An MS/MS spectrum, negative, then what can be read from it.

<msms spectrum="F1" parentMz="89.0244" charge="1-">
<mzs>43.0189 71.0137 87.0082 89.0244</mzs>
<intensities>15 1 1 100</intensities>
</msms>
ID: Composition C3H5O3-; not identified further. RT = 3.1 min Energy setting: 40.
Peak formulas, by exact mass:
  89.0244 C3H5O3- (precursor)
  71.0137 C3H3O2- (H2O lost)
  43.0189 C2H3O- (CH2O2 lost)

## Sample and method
Source given for the study: Gastrolobium bilobum
MS platform: Thermo Orbitrap Exploris 240
Study design: Gastrolobium bilobum plants were studied to find the biosynthetic pathway leading to fluoroacetate. Plants were grown with or without sodium fluoride or fed 13C-labelled precursors, and different tissues were extracted and analysed by untargeted HILIC LC-MS.
Treatment: untreated control
Sample: tissue factor: Bacteria Extract; material: Plant; chromatography: HILIC; Acquity BEH (50 mm length × 2.1 mm i.d. 1.7 µm particle size); treatment factor: No Treatment
Title: Untargeted analysis of Gastrolobium bilobum
